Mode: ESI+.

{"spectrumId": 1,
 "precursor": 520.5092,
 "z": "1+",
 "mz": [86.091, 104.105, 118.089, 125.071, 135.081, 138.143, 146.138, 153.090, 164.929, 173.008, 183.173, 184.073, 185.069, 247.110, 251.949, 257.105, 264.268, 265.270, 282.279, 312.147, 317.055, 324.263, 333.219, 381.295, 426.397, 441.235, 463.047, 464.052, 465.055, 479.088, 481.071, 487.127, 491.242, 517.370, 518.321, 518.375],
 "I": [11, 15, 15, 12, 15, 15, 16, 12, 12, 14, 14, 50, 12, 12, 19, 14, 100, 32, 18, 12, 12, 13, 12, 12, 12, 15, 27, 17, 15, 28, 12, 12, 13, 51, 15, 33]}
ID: Level 3: Cer 18:1;O2/16:0 | C34H67NO3 | [M+H-H2O]+. Eluted at 455 s.
Annotated peaks: 135.081: C9H11O+; 264.268: C18H34N+; 282.279: C18H36NO+

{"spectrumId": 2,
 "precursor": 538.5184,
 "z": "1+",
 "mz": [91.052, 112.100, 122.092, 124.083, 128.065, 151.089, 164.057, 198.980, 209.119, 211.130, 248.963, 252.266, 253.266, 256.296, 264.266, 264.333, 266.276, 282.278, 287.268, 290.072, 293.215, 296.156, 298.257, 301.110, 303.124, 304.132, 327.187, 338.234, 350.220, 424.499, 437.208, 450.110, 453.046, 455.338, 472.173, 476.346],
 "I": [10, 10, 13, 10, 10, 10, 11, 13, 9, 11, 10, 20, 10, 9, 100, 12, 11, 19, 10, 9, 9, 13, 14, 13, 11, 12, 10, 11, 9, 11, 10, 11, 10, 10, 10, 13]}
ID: Level 3: Cer 18:1;O2/16:0 | C34H67NO3 | [M+H]+. Eluted at 385 s.
Annotated peaks: 282.278: C18H36NO+

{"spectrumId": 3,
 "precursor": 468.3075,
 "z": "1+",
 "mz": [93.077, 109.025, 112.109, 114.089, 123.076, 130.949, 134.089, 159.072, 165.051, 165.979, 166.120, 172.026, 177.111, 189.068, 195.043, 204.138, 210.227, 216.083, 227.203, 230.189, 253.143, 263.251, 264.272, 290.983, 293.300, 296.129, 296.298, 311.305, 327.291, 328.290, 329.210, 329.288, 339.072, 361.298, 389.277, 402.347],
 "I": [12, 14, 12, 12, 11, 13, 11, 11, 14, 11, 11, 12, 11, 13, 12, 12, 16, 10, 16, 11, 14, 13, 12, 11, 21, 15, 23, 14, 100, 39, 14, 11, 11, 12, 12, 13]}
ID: Lipid: LPE 17:0 (C22H46NO7P, [M+H]+). Eluted at 425 s.
Annotated peaks: 177.111: C8H17O4+; 189.068: C8H14O3P+; 204.138: C13H18NO+; 230.189: C16H24N+; 253.143: C14H21O4+; 327.291: C20H39O3+; 329.210: C14H34O6P+

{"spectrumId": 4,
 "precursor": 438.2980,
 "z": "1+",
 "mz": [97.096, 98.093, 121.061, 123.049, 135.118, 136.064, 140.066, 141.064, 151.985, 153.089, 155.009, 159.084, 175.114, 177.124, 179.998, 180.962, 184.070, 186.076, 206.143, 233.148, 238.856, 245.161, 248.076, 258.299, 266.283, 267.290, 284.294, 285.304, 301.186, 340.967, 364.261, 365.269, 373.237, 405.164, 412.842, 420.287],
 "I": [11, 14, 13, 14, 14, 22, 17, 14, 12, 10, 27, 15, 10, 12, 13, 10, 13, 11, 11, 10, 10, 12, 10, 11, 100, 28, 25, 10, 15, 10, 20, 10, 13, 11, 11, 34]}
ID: The ion is C21H45NO6P+. (p = 0.92). Eluted at 419 s.
Annotated peaks: 155.009: C3H8O5P+; 266.283: C18H36N+; 284.294: C18H38NO+; 364.261: C18H39NO4P+; 420.287: C21H43NO5P+

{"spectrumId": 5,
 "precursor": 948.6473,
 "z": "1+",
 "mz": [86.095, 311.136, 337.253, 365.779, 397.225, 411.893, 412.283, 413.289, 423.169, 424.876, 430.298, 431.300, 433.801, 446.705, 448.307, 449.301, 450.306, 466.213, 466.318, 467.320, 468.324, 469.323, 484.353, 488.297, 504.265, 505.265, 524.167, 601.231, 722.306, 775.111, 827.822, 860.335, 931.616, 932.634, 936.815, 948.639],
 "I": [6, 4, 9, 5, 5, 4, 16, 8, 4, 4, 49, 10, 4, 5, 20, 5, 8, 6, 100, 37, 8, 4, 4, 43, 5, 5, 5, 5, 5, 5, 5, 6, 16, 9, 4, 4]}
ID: The ion is C52H90N3O12+. This ion alone may not settle the call. (p = 0.91). Eluted at 302 s.
Annotated peaks: 337.253: C24H33O+; 413.289: C23H41O6+; 423.169: C27H23N2O3+; 430.298: C29H38N2O+•; 448.307: C26H42NO5+; 449.301: C25H41N2O5+; 450.306: C22H44NO8+; 466.318: C26H44NO6+; 484.353: C29H46N3O3+; 948.639: precursor

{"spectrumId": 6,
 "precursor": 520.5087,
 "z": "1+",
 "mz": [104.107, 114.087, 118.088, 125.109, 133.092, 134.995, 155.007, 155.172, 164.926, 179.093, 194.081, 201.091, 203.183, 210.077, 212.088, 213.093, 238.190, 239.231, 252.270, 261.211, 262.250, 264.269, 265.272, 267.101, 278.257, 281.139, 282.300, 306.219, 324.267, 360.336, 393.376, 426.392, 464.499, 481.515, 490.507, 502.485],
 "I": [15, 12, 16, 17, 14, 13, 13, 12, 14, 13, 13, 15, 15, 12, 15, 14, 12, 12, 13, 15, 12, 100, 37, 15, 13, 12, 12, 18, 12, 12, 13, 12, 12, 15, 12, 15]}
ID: Lipid: Cer 18:1;O2/16:0 (C34H67NO3, [M+H-H2O]+). Double-bond positions are not determined. Eluted at 487 s.
Annotated peaks: 252.270: C17H34N+; 264.269: C18H34N+; 360.336: C25H44O+•

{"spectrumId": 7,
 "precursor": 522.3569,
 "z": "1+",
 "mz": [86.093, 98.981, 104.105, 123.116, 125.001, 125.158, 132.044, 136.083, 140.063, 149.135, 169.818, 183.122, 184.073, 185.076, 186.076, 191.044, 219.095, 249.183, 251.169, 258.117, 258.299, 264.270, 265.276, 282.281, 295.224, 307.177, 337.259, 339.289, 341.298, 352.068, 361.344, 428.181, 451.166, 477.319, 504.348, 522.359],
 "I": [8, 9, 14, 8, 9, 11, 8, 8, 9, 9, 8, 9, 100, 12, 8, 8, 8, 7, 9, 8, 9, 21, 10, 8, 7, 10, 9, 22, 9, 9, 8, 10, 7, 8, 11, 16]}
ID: LPC 18:1, C26H52NO7P, [M+H]+; lysophosphatidylcholine by its class-specific fragments. Eluted at 406 s.
Annotated peaks: 125.001: C2H6O4P+; 132.044: C8H6NO+; 249.183: C16H25O2+; 282.281: C18H36NO+; 339.289: C21H39O3+; 361.344: C25H45O+; 522.359: precursor

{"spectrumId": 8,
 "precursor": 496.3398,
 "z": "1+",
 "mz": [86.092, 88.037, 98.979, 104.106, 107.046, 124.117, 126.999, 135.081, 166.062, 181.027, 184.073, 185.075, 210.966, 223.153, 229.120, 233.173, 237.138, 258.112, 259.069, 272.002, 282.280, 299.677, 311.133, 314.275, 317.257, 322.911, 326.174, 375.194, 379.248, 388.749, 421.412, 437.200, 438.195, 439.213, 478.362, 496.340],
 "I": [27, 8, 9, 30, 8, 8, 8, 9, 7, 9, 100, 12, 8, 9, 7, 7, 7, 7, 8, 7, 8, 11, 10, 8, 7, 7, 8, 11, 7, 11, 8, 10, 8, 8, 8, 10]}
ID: lysophosphatidylcholine; LPC 16:0; C24H50NO7P; [M+H]+. Eluted at 385 s.
Annotated peaks: 135.081: C9H11O+; 166.062: C5H13NO3P+; 181.027: C5H10O5P+; 229.120: C8H22O5P+; 282.280: C18H36NO+; 326.174: C13H29NO6P+; 496.340: precursor

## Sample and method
Source given for the study: Pseudomonas aeruginosa group
MS platform: maXis
Setting: pH 5.5
Health: cystic fibrosis
Material: sputum culture in artificial CF medium
Data set: WinCF pH Experiments
MassIVE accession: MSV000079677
